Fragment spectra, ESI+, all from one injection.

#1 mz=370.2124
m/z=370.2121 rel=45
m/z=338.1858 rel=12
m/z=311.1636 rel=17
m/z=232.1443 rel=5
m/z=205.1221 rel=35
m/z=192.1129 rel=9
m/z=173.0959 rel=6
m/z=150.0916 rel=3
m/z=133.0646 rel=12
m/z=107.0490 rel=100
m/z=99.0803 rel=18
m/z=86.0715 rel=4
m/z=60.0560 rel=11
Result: Ion formula probably C21H28N3O3+. Elutes at 224 s.
Assigned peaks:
- 370.2121: precursor
- 338.1858: C20H24N3O2+ loss of CH4O
- 311.1636: C20H23O3+ loss of CH5N3
- 232.1443: C13H18N3O+ loss of C8H10O2
- 205.1221: C13H17O2+ loss of C8H11N3O
- 192.1129: C10H14N3O+ loss of C11H14O2
- 173.0959: C12H13O+ loss of C9H15N3O2
- 133.0646: C9H9O+
- 107.0490: C7H7O+
- 99.0803: C6H11O+
- 86.0715: C3H8N3+

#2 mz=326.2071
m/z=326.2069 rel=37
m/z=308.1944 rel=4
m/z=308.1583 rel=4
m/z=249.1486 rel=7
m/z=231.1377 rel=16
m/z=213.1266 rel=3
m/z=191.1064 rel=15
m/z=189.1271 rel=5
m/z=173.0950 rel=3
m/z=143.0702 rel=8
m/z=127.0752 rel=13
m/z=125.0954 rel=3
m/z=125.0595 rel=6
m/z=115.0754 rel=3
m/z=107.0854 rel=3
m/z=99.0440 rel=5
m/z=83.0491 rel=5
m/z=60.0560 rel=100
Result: Ion formula probably C16H28N3O4+. Elutes at 157 s.
Assigned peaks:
- 326.2069: precursor
- 249.1486: C15H21O3+ loss of CH7N3O
- 231.1377: C15H19O2+ loss of CH9N3O2
- 191.1064: C12H15O2+ loss of C4H13N3O2
- 189.1271: C13H17O+ loss of C3H11N3O3
- 143.0702: C7H11O3+ loss of C9H17N3O
- 127.0752: C7H11O2+ loss of C9H17N3O2
- 125.0595: C7H9O2+
- 99.0440: C5H7O2+
- 83.0491: C5H7O+

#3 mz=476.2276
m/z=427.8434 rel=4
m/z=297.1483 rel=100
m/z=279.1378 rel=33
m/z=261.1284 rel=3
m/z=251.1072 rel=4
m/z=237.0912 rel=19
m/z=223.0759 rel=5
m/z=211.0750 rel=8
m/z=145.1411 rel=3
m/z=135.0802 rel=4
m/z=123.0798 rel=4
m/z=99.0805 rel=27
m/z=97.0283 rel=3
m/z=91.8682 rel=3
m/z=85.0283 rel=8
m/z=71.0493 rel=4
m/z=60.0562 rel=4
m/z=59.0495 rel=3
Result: Ion C25H34NO8+, likely [M+NH4]+ of C25H30O8; structure open. Elutes at 243 s.
Assigned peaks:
- 297.1483: C19H21O3+ loss of C6H13NO5
- 279.1378: C19H19O2+ loss of C6H15NO6
- 237.0912: C16H13O2+
- 223.0759: C15H11O2+
- 211.0750: C14H11O2+
- 135.0802: C9H11O+
- 99.0805: C6H11O+
- 85.0283: C4H5O2+
Ranked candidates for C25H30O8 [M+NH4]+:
- O=C1CCCCc2ccc(O)c(c2)-c2cc(ccc2OC2OC(CO)C(O)C(O)C2O)CC1 14%
- O=C1CCCCc2ccc(OC3OC(CO)C(O)C(O)C3O)c(c2)Oc2ccc(cc2)CC1 11%
- other 75%

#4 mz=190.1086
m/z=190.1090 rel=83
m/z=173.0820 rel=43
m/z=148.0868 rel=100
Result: Ion C9H12N5+, likely [M+H]+ of C9H11N5; structure open. Elutes at 150 s.
Assigned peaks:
- 190.1090: precursor
- 173.0820: C9H9N4+ loss of NH3
- 148.0868: C8H10N3+ loss of CH2N2
Ranked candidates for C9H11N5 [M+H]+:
- 2-(6-methyl-1H-benzimidazol-2-yl)guanidine, Cc1ccc2nc(N=C(N)N)[nH]c2c1 23%
- 2-(1H-indol-4-ylamino)guanidine, NC(N)=NNc1cccc2[nH]ccc12 3%
- other 74%

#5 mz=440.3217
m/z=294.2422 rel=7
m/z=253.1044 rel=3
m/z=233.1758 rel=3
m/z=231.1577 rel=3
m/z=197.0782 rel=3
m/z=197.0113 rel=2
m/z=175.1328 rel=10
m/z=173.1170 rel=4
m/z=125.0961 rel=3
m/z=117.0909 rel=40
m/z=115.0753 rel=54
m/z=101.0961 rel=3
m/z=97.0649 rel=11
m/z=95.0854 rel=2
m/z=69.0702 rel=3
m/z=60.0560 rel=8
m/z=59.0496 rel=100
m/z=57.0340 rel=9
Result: Ion C21H46NO8+, likely [M+NH4]+ of C21H42O8; structure open. Elutes at 259 s.
Assigned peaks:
- 294.2422: C18H32NO2+ loss of C3H14O6
- 175.1328: C9H19O3+
- 173.1170: C9H17O3+
- 117.0909: C6H13O2+
- 115.0753: C6H11O2+
- 97.0649: C6H9O+
- 59.0496: C3H7O+
- 57.0340: C3H5O+
Ranked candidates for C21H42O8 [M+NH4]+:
- CC(O)COC(C)COC(C)COC(C)COC(C)COC(C)COCC1CO1 (in silico) 10%
- CC(=O)COC(C)COC(C)COC(C)COC(C)COC(C)COC(C)CO (in silico) 3%
- other 87%

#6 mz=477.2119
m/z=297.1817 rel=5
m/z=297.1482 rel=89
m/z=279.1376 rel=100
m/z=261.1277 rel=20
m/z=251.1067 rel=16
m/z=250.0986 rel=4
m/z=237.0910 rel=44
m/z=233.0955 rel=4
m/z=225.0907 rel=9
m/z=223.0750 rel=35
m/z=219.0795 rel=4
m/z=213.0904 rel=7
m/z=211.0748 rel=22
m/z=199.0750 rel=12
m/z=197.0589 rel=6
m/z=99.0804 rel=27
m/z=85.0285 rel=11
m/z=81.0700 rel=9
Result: Ion C25H33O9+, likely [M+H]+ of C25H32O9; structure open. Elutes at 210 s.
Assigned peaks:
- 297.1482: C19H21O3+ loss of C6H12O6
- 279.1376: C19H19O2+ loss of C6H14O7
- 261.1277: C19H17O+
- 251.1067: C17H15O2+
- 237.0910: C16H13O2+
- 233.0955: C17H13O+
- 225.0907: C15H13O2+
- 223.0750: C15H11O2+
- 213.0904: C14H13O2+
- 211.0748: C14H11O2+
- 199.0750: C13H11O2+
- 197.0589: C13H9O2+
- 99.0804: C6H11O+
- 85.0285: C4H5O2+
- 81.0700: C6H9+

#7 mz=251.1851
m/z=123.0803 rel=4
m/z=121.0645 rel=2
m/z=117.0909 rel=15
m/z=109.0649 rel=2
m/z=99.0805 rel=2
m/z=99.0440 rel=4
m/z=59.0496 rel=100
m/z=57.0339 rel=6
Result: Ion C12H27O5+, likely [M+H]+ of C12H26O5; structure open. Likely class: Organooxygen compounds. Elutes at 173 s.
Assigned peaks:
- 117.0909: C6H13O2+ loss of C6H14O3
- 59.0496: C3H7O+ loss of C9H20O4
- 57.0339: C3H5O+ loss of C9H22O4
Ranked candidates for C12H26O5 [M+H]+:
- Tetrapropylene glycol, CC(O)COC(C)COC(C)COC(C)CO 48%
- CC(O)COCC(C)OC(C)COCC(C)O 5%
- 1-[2-[2-(2-hydroxypropoxy)propoxy]propoxy]propan-2-ol, CC(O)COCC(C)OCC(C)OCC(C)O 4%
- CC(O)COC(C)COCC(C)OCC(C)O 4%
- other 39%

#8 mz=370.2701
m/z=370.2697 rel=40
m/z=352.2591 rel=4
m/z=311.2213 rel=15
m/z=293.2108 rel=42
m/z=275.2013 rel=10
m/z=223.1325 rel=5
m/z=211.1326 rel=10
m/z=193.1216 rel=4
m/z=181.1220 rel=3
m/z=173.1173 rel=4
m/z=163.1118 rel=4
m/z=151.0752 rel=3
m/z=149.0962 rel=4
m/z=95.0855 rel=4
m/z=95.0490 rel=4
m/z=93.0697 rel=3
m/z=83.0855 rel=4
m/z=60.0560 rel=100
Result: Formula only (level 4): C19H35N3O4, [M+H]+. Elutes at 239 s.
Assigned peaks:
- 370.2697: precursor
- 311.2213: C18H31O4+ loss of CH5N3
- 293.2108: C18H29O3+ loss of CH7N3O
- 275.2013: C18H27O2+ loss of CH9N3O2
- 223.1325: C13H19O3+ loss of C6H17N3O
- 211.1326: C12H19O3+ loss of C7H17N3O
- 193.1216: C12H17O2+ loss of C7H19N3O2
- 163.1118: C11H15O+
- 95.0855: C7H11+
- 95.0490: C6H7O+

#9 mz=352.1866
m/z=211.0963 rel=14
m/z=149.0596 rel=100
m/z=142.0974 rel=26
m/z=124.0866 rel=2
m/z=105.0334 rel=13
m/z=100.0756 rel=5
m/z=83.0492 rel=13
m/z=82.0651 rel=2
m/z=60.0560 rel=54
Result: Ion formula probably C17H26N3O5+. Likely class: Benzene and substituted derivatives. Elutes at 202 s.
Assigned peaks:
- 211.0963: C11H15O4+ loss of C6H11N3O
- 149.0596: C9H9O2+
- 142.0974: C6H12N3O+
- 105.0334: C7H5O+
- 100.0756: C5H10NO+
- 83.0492: C5H7O+

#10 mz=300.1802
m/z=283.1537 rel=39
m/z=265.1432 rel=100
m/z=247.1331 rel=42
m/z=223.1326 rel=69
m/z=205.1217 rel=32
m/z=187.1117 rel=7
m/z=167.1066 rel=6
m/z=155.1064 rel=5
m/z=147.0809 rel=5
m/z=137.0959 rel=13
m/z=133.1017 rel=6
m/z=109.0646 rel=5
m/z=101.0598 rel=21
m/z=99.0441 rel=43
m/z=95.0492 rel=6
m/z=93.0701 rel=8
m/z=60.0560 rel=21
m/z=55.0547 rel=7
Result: Ion C15H26NO5+, likely [M+NH4]+ of C15H22O5; structure open. Elutes at 214 s.
Assigned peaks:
- 283.1537: C15H23O5+ loss of NH3
- 265.1432: C15H21O4+ loss of H2O + NH3
- 247.1331: C15H19O3+ loss of 2 H2O + NH3
- 223.1326: C13H19O3+ loss of C2H7NO2
- 205.1217: C13H17O2+ loss of C2H9NO3
- 187.1117: C13H15O+ loss of C2H11NO4
- 167.1066: C10H15O2+ loss of C5H11NO3
- 155.1064: C9H15O2+ loss of C6H11NO3
- 147.0809: C10H11O+ loss of C5H15NO4
- 137.0959: C9H13O+ loss of C6H13NO4
- 133.1017: C10H13+ loss of C5H13NO5
- 109.0646: C7H9O+ loss of C8H17NO4
- 101.0598: C5H9O2+ loss of C10H17NO3
- 99.0441: C5H7O2+
- 95.0492: C6H7O+
- 93.0701: C7H9+
- 55.0547: C4H7+
Ranked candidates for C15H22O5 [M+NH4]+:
- 2,5,8,11,14-Pentadecanepentone, CC(=O)CCC(=O)CCC(=O)CCC(=O)CCC(C)=O 13%
- other 87%

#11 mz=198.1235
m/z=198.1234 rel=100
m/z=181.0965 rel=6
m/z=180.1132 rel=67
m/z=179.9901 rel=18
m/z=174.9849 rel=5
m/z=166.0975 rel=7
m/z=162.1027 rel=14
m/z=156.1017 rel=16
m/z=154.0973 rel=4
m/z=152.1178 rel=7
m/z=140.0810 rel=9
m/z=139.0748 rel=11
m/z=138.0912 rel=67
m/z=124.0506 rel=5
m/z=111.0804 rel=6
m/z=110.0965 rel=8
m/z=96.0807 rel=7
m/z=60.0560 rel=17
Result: Composition C9H16N3O2+; not identified further. Elutes at 33 s.
Assigned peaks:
- 198.1234: precursor
- 181.0965: C9H13N2O2+ loss of NH3
- 180.1132: C9H14N3O+ loss of H2O
- 166.0975: C8H12N3O+ loss of CH4O
- 162.1027: C9H12N3+ loss of 2 H2O
- 156.1017: C8H14NO2+ loss of CH2N2
- 154.0973: C7H12N3O+ loss of C2H4O
- 152.1178: C8H14N3+ loss of CH2O2
- 140.0810: C6H10N3O+ loss of C3H6O
- 139.0748: C8H11O2+ loss of CH5N3
- 138.0912: C8H12NO+ loss of CH4N2O
- 124.0506: C5H6N3O+ loss of C4H10O
- 111.0804: C7H11O+ loss of C2H5N3O
- 110.0965: C7H12N+ loss of C2H4N2O2
- 96.0807: C6H10N+ loss of C3H6N2O2

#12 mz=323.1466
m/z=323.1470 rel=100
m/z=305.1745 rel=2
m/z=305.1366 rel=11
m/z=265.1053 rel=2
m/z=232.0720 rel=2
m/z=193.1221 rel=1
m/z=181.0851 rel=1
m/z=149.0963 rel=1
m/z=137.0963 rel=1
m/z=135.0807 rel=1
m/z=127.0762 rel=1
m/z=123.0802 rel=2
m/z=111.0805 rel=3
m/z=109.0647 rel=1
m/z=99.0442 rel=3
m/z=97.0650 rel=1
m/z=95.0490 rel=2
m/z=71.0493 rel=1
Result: Ion C15H24NaO6+, likely [M+Na]+ of C15H24O6; structure open. Elutes at 170 s.
Assigned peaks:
- 323.1470: precursor
- 305.1366: C15H22NaO5+ loss of H2O
- 265.1053: C12H18NaO5+ loss of C3H6O
- 193.1221: C12H17O2+ loss of C3H7NaO4
- 181.0851: C10H13O3+ loss of C5H11NaO3
- 149.0963: C10H13O+ loss of C5H11NaO5
- 137.0963: C9H13O+ loss of C6H11NaO5
- 135.0807: C9H11O+ loss of C6H13NaO5
- 127.0762: C7H11O2+ loss of C8H13NaO4
- 123.0802: C8H11O+
- 111.0805: C7H11O+
- 109.0647: C7H9O+
- 99.0442: C5H7O2+
- 97.0650: C6H9O+
- 95.0490: C6H7O+
- 71.0493: C4H7O+

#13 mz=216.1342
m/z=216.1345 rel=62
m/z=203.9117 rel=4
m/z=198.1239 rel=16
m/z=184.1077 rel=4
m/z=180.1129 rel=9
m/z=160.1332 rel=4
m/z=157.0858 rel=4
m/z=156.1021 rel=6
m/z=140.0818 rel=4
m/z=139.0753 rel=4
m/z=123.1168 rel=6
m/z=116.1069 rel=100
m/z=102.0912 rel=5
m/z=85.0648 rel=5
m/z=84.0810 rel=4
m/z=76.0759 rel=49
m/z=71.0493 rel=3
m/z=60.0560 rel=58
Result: Composition C9H18N3O3+; not identified further. Elutes at 30 s.
Assigned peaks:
- 216.1345: precursor
- 198.1239: C9H16N3O2+ loss of H2O
- 184.1077: C8H14N3O2+ loss of CH4O
- 180.1129: C9H14N3O+ loss of 2 H2O
- 160.1332: C8H18NO2+ loss of CN2O
- 156.1021: C8H14NO2+ loss of CH4N2O
- 139.0753: C8H11O2+ loss of CH7N3O
- 116.1069: C6H14NO+ loss of C3H4N2O2
- 102.0912: C5H12NO+ loss of C4H6N2O2
- 85.0648: C5H9O+ loss of C4H9N3O2
- 76.0759: C3H10NO+ loss of C6H8N2O2

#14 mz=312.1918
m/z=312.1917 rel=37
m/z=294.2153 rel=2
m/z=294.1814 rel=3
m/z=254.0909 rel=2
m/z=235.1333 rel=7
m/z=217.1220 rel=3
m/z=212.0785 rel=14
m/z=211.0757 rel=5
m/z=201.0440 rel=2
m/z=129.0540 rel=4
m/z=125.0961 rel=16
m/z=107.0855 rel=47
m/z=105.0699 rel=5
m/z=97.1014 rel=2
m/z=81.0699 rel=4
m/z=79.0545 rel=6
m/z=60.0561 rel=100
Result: Ion formula probably C15H26N3O4+. Elutes at 138 s.
Assigned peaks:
- 312.1917: precursor
- 235.1333: C14H19O3+ loss of CH7N3O
- 212.0785: C9H12N2O4+•
- 129.0540: C6H9O3+ loss of C9H17N3O
- 125.0961: C8H13O+ loss of C7H13N3O3
- 107.0855: C8H11+
- 105.0699: C8H9+
- 79.0545: C6H7+

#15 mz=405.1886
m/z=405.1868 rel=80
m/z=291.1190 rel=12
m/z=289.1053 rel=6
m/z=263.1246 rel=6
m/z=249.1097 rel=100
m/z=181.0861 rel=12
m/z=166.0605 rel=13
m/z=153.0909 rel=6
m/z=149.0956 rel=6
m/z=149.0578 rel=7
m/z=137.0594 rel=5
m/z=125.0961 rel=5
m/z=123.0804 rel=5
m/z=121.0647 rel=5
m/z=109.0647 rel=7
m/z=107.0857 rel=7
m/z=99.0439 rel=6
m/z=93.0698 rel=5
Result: Ion C20H30NaO7+, likely [M+Na]+ of C20H30O7; structure open. Elutes at 251 s.
Assigned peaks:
- 405.1868: precursor
- 289.1053: C14H18NaO5+ loss of C6H12O2
- 263.1246: C13H20NaO4+ loss of C7H10O3
- 249.1097: C12H18NaO4+ loss of C8H12O3
- 181.0861: C10H13O3+
- 153.0909: C9H13O2+
- 149.0956: C10H13O+
- 149.0578: C7H10NaO2+
- 137.0594: C8H9O2+
- 125.0961: C8H13O+
- 123.0804: C8H11O+
- 121.0647: C8H9O+
- 109.0647: C7H9O+
- 107.0857: C8H11+
- 99.0439: C5H7O2+
- 93.0698: C7H9+
Ranked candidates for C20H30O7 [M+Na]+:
- Botcinin I, CCCCC(=O)C=CC(=O)OC1C(C)OC2(C)C(O)C(C)C(=O)OC2C1C 24%
- other 76%

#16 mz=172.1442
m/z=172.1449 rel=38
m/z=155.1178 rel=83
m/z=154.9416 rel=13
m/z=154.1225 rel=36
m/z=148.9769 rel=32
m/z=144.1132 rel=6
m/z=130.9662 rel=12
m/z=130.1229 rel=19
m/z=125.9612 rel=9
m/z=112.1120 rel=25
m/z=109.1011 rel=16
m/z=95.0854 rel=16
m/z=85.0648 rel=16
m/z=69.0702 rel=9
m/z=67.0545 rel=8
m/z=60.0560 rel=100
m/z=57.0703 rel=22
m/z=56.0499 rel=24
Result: Ion C8H18N3O+, likely [M+H]+ of C8H17N3O; structure open. Elutes at 47 s.
Assigned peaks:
- 172.1449: precursor
- 155.1178: C8H15N2O+ loss of NH3
- 144.1132: C6H14N3O+ loss of C2H4
- 130.1229: C7H16NO+ loss of CH2N2
- 112.1120: C7H14N+ loss of CH4N2O
- 95.0854: C7H11+ loss of CH7N3O
- 85.0648: C5H9O+ loss of C3H9N3
- 69.0702: C5H9+ loss of C3H9N3O
- 67.0545: C5H7+ loss of C3H11N3O
- 57.0703: C4H9+ loss of C4H9N3O
- 56.0499: C3H6N+ loss of C5H12N2O

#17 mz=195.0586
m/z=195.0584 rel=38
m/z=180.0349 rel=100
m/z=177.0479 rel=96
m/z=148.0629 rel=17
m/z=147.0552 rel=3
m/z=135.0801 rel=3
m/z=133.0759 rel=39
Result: Ion C9H11N2OS+, likely [M+H]+ of C9H10N2OS; structure open. Elutes at 177 s.
Assigned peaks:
- 195.0584: precursor
- 180.0349: C8H8N2OS+•
- 177.0479: C9H9N2S+ loss of H2O
- 148.0629: C8H8N2O+•
- 133.0759: C8H9N2+ loss of CH2OS

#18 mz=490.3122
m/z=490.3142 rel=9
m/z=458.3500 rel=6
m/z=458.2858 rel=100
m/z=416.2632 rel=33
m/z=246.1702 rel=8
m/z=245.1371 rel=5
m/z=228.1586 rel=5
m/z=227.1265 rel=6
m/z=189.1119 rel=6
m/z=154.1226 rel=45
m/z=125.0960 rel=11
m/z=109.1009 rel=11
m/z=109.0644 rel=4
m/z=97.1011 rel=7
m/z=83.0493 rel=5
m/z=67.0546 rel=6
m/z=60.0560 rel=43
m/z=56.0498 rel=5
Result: Ion C23H44N3O8+, likely [M+H]+ of C23H43N3O8; structure open. Elutes at 246 s.
Assigned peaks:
- 490.3142: precursor
- 458.2858: C22H40N3O7+ loss of CH4O
- 416.2632: C21H38NO7+ loss of C2H6N2O
- 246.1702: C12H24NO4+
- 228.1586: C12H22NO3+
- 189.1119: C9H17O4+
- 154.1226: C9H16NO+
- 125.0960: C8H13O+
- 109.1009: C8H13+
- 109.0644: C7H9O+
- 97.1011: C7H13+
- 83.0493: C5H7O+
- 67.0546: C5H7+
- 56.0498: C3H6N+

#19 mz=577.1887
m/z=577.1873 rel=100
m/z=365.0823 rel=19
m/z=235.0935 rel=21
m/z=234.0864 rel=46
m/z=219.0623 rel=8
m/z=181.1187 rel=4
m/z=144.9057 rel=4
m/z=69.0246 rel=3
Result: Ion C26H34NaO13+, likely [M+Na]+ of C26H34O13; structure open. Elutes at 189 s.
Assigned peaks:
- 577.1873: precursor
- 235.0935: C11H16NaO4+
- 234.0864: C11H15NaO4+•
- 219.0623: C10H12NaO4+
Ranked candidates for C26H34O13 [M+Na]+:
- COc1cc(C(=O)OCC2OC(Oc3c(OC)cc(CCCO)cc3OC)C(O)C(O)C2O)cc(OC)c1O (in silico) 20%
- other 80%

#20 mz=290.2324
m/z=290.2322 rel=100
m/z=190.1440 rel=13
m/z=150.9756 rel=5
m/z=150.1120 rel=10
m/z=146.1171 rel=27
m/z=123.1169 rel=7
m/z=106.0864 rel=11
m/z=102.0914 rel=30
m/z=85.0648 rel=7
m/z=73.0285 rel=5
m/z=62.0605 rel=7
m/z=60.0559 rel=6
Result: Composition C15H32NO4+; not identified further. Elutes at 36 s.
Assigned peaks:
- 290.2322: precursor
- 190.1440: C9H20NO3+ loss of C6H12O
- 150.1120: C6H16NO3+ loss of C9H16O
- 146.1171: C7H16NO2+ loss of C8H16O2
- 123.1169: C9H15+ loss of C6H17NO4
- 106.0864: C4H12NO2+ loss of C11H20O2
- 102.0914: C5H12NO+ loss of C10H20O3
- 85.0648: C5H9O+
- 73.0285: C3H5O2+
- 62.0605: C2H8NO+

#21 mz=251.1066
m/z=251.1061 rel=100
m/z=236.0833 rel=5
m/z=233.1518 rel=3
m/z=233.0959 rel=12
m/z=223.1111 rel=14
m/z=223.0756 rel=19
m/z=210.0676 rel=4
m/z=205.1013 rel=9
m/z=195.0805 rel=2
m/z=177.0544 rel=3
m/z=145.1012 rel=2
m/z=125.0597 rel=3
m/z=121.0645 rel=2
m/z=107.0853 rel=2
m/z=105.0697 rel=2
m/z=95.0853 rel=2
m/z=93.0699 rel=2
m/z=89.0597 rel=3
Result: Composition C17H15O2+; not identified further. Elutes at 210 s.
Assigned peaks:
- 251.1061: precursor
- 236.0833: C16H12O2+•
- 233.0959: C17H13O+ loss of H2O
- 223.1111: C16H15O+ loss of CO
- 223.0756: C15H11O2+ loss of C2H4
- 210.0676: C14H10O2+•
- 205.1013: C16H13+ loss of CH2O2
- 195.0805: C14H11O+ loss of C3H4O
- 125.0597: C7H9O2+ loss of C10H6
- 121.0645: C8H9O+ loss of C9H6O
- 105.0697: C8H9+ loss of C9H6O2
- 93.0699: C7H9+ loss of C10H6O2

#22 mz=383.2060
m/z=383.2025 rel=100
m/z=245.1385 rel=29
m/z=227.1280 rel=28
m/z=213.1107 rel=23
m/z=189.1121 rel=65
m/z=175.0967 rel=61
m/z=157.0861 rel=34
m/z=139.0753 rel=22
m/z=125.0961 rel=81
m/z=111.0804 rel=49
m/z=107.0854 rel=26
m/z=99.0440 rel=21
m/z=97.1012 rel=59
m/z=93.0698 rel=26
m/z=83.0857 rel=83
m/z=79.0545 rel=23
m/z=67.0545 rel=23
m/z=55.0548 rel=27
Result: Unassigned. Elutes at 264 s.

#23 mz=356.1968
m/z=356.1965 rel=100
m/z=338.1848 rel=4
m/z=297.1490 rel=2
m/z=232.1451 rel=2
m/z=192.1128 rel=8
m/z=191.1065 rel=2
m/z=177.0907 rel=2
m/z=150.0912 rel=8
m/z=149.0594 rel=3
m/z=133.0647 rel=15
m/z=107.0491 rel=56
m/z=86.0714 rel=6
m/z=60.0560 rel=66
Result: C20H26N3O3+ fits the precursor and fragments; [M+H]+ of C20H25N3O3. Structure not assigned. Elutes at 201 s.
Assigned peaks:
- 356.1965: precursor
- 192.1128: C10H14N3O+ loss of C10H12O2
- 150.0912: C9H12NO+
- 149.0594: C9H9O2+
- 133.0647: C9H9O+
- 107.0491: C7H7O+
- 86.0714: C3H8N3+

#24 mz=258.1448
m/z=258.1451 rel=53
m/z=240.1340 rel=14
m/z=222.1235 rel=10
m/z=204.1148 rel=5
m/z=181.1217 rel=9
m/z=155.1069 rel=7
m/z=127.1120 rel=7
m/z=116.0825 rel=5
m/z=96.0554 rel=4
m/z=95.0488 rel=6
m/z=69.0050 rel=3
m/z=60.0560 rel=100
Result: Composition C11H20N3O4+; not identified further. Another ion of the same compound would help confirm this. Elutes at 34 s.
Assigned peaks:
- 258.1451: precursor
- 240.1340: C11H18N3O3+ loss of H2O
- 222.1235: C11H16N3O2+ loss of 2 H2O
- 155.1069: C9H15O2+ loss of C2H5N3O2
- 127.1120: C8H15O+ loss of C3H5N3O3
- 116.0825: C4H10N3O+ loss of C7H10O3
- 96.0554: C4H6N3+ loss of C7H14O4
- 95.0488: C6H7O+ loss of C5H13N3O3

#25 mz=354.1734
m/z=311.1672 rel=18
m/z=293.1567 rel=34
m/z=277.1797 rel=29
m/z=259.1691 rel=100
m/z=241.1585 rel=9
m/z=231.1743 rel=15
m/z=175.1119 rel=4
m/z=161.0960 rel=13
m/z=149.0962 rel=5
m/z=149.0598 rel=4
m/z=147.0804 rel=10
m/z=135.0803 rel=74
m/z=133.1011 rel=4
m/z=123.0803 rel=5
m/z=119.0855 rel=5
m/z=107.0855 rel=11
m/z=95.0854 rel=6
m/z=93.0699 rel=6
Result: Composition C18H28NO4S+; not identified further. Elutes at 243 s.
Assigned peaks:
- 311.1672: C17H27O3S+ loss of HNCO
- 293.1567: C17H25O2S+ loss of CH3NO2
- 277.1797: C17H25O3+ loss of CH3NOS
- 259.1691: C17H23O2+ loss of CH5NO2S
- 241.1585: C17H21O+ loss of CH7NO3S
- 231.1743: C16H23O+ loss of C2H5NO3S
- 175.1119: C12H15O+ loss of C6H13NO3S
- 161.0960: C11H13O+ loss of C7H15NO3S
- 149.0962: C10H13O+
- 149.0598: C9H9O2+
- 147.0804: C10H11O+
- 135.0803: C9H11O+
- 133.1011: C10H13+
- 123.0803: C8H11O+
- 119.0855: C9H11+
- 107.0855: C8H11+
- 95.0854: C7H11+
- 93.0699: C7H9+

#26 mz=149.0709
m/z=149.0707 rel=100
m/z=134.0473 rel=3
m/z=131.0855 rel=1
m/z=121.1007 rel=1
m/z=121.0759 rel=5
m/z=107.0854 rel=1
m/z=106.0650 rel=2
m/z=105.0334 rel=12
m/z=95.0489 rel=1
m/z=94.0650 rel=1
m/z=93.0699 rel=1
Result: Ion C8H9N2O+, likely [M+H]+ of C8H8N2O; structure open. Elutes at 169 s.
Assigned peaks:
- 149.0707: precursor
- 134.0473: C7H6N2O+•
- 121.0759: C7H9N2+ loss of CO
- 106.0650: C7H8N+ loss of HNCO
- 105.0334: C7H5O+ loss of CH4N2
- 95.0489: C6H7O+ loss of C2H2N2
- 94.0650: C6H8N+ loss of C2HNO
- 93.0699: C7H9+ loss of CN2O
Ranked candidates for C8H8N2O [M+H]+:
- 5-methyl-1,3-dihydrobenzimidazol-2-one, Cc1ccc2[nH]c(=O)[nH]c2c1 28%
- 4-methyl-1,3-dihydrobenzimidazol-2-one, Cc1cccc2[nH]c(=O)[nH]c12 5%
- other 67%

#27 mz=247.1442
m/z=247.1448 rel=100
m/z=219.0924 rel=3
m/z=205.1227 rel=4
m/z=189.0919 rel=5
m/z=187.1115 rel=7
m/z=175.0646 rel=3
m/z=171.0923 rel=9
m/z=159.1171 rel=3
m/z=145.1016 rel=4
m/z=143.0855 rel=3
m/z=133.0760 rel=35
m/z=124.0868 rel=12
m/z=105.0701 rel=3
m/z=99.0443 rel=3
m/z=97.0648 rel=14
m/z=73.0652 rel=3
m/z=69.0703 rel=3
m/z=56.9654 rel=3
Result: Composition C14H19N2O2+; not identified further. Elutes at 152 s.
Assigned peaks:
- 247.1448: precursor
- 205.1227: C13H17O2+ loss of CH2N2
- 189.0919: C12H13O2+ loss of C2H6N2
- 187.1115: C13H15O+ loss of CH4N2O
- 171.0923: C11H11N2+ loss of C3H8O2
- 159.1171: C12H15+ loss of C2H4N2O2
- 145.1016: C11H13+ loss of C3H6N2O2
- 143.0855: C11H11+ loss of C3H8N2O2
- 133.0760: C8H9N2+ loss of C6H10O2
- 105.0701: C8H9+ loss of C6H10N2O2
- 99.0443: C5H7O2+ loss of C9H12N2
- 97.0648: C6H9O+ loss of C8H10N2O
- 73.0652: C4H9O+ loss of C10H10N2O
- 69.0703: C5H9+ loss of C9H10N2O2

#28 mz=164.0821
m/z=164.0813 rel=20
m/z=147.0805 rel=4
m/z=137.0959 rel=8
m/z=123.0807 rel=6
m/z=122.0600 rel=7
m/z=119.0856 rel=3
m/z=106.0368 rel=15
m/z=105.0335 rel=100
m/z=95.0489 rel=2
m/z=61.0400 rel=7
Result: Ion C8H10N3O+, likely [M+H]+ of C8H9N3O; structure open. Elutes at 92 s.
Assigned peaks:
- 164.0813: precursor
- 122.0600: C7H8NO+ loss of CH2N2
- 105.0335: C7H5O+ loss of CH5N3
Ranked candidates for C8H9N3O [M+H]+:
- N-(diaminomethylidene)benzamide, NC(N)=NC(=O)c1ccccc1 48%
- other 52%

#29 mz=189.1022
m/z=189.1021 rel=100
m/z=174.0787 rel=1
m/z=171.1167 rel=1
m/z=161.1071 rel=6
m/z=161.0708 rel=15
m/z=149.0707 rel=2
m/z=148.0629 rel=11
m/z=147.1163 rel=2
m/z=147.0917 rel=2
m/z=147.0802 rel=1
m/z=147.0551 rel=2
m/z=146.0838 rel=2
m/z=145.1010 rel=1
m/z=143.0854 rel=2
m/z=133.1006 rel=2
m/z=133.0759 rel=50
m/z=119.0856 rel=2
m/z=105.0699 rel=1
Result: Ion C11H13N2O+, likely [M+H]+ of C11H12N2O; structure open. Elutes at 242 s.
Assigned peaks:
- 189.1021: precursor
- 161.1071: C10H13N2+ loss of CO
- 161.0708: C9H9N2O+ loss of C2H4
- 148.0629: C8H8N2O+•
- 147.0917: C9H11N2+ loss of C2H2O
- 133.0759: C8H9N2+ loss of C3H4O
- 119.0856: C9H11+ loss of C2H2N2O
Ranked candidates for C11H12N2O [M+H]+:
- 1-methyl-3-prop-2-enylbenzimidazol-2-one, C=CCn1c(=O)n(C)c2ccccc21 10%
- other 90%

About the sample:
Source given for the study: environmental samples
MS platform: Q Exactive
Sample: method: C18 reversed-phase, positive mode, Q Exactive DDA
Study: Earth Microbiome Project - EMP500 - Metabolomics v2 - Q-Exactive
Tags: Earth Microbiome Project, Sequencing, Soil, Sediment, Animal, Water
